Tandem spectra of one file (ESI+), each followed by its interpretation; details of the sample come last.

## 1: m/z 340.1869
strong (>30%): 147.056 [C8H7N2O+ (loss of C8H19NO4)] 340.187 [precursor] 322.177 [C16H24N3O4+ (loss of H2O)] 121.076 [C7H9N2+]
medium (5-30%): 119.061 [C7H7N2+] 278.150 [C14H20N3O3+ (loss of C2H6O2)] 86.097 [C5H12N+] 116.071 [C5H10NO2+] 84.082 [C5H10N+]
weak (<5%): 294.182 [C15H24N3O3+ (loss of CH2O2)] 181.097 [C9H13N2O2+ (loss of C7H13NO3)] 163.087 132.102 215.140 94.066 110.072
Result: Likely formula C16H25N3O5 ([M+H]+, ion C16H26N3O5+). Likely class: Carboxylic acids and derivatives. Estimated probability 0.87. tR 169 s.

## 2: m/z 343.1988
strong (>30%): 200.140 [C9H18N3O2+ (loss of C6H9NO3)] 86.097 [C5H12N+] 116.071 [C5H10NO2+]
medium (5-30%): 183.113 [C9H15N2O2+ (loss of C6H12N2O3)] 228.135 [C10H18N3O3+ (loss of C5H9NO2)] 155.118 [C8H15N2O+ (loss of C7H12N2O4)] 141.103 [C7H13N2O+] 84.082 [C5H10N+]
weak (<5%): 138.092 [C8H12NO+] 87.056
Result: Likely formula C15H26N4O5 ([M+H]+, ion C15H27N4O5+). Estimated probability 0.92. tR 164 s.

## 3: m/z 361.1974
strong (>30%): 200.128 [C10H18NO3+ (loss of C6H11NO4)] 307.166 [C16H23N2O4+ (loss of 3 H2O)]
medium (5-30%): 325.176 [C16H25N2O5+ (loss of 2 H2O)] 343.187 [C16H27N2O6+ (loss of H2O)] 164.107 [C10H14NO+ (loss of C6H15NO6)] 218.139 [C10H20NO4+ (loss of C6H9NO3)] 116.071 [C5H10NO2+] 86.097 [C5H12N+] 229.155 [C11H21N2O3+ (loss of C5H8O4)] 182.118 [C10H16NO2+ (loss of C6H13NO5)] 84.081 [C5H10N+] 361.194 [precursor] 166.123 [C10H16NO+ (loss of C6H13NO6)]
weak (<5%): 194.081 [C10H12NO3+ (loss of C6H17NO4)] 210.113 [C11H16NO3+ (loss of C5H13NO4)] 130.087
Result: Likely formula C16H28N2O7 ([M+H]+, ion C16H29N2O7+). Estimated probability 0.79. tR 165 s.

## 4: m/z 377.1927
strong (>30%): 218.103 [C9H16NO5+ (loss of C7H13NO3)]
medium (5-30%): 377.191 [precursor] 190.108 [C8H16NO4+ (loss of C8H13NO4)] 99.045 [C5H7O2+] 331.187 [C15H27N2O6+ (loss of CH2O2)] 117.055 [C5H9O3+] 188.092 [C8H14NO4+ (loss of C8H15NO4)] 86.097 [C5H12N+] 84.081 [C5H10N+] 359.182 [C16H27N2O7+ (loss of H2O)] 233.150 [C10H21N2O4+ (loss of C6H8O4)] 200.092 [C9H14NO4+ (loss of C7H15NO4)] 130.087 [C6H12NO2+] 202.108 [C9H16NO4+ (loss of C7H13NO4)] 313.176 [C15H25N2O5+ (loss of CH2O2 + H2O)] 116.071 [C5H10NO2+]
weak (<5%): 323.197 228.087 [C10H14NO5+ (loss of C6H15NO3)] 154.087 132.102 329.172 245.114 120.081
Result: Likely formula C16H28N2O8 ([M+H]+, ion C16H29N2O8+). Likely class: Carboxylic acids and derivatives. Estimated probability 0.97. tR 170 s.

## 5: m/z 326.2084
strong (>30%): 280.166 [C14H22N3O3+ (loss of C2H6O)]
medium (5-30%): 183.149 [C10H19N2O+ (loss of C6H9NO3)] 213.124 [C10H17N2O3+ (loss of C6H11NO)] 110.072 [C5H8N3+] 211.144 [C11H19N2O2+ (loss of C5H9NO2)] 262.155 [C14H20N3O2+ (loss of C2H8O2)] 265.155 [C14H21N2O3+ (loss of C2H7NO)]
weak (<5%): 116.071 [C5H10NO2+] 86.097 [C5H12N+] 253.155 [C13H21N2O3+ (loss of C3H7NO)] 326.206 [precursor] 281.150
Result: Likely formula C16H27N3O4 ([M+H]+, ion C16H28N3O4+). Estimated probability 0.99. tR 167 s.
Possible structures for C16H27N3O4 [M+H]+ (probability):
  Ile-Pro-Pro, CCC(C)C(N)C(=O)N1CCCC1C(=O)N1CCCC1C(=O)O 0.08
  Leu-Pro-Pro, CC(C)CC(N)C(=O)N1CCCC1C(=O)N1CCCC1C(=O)O 0.07
  something else 0.85

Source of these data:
Species: Mus musculus
Instrument: Q Exactive
Preparation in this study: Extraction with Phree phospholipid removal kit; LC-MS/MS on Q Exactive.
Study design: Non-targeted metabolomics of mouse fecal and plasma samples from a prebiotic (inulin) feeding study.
Material: feces
Extract: Phree phospholipid removal kit
Treatment: inulin prebiotic
Data set: Plasma and Fecal Samples
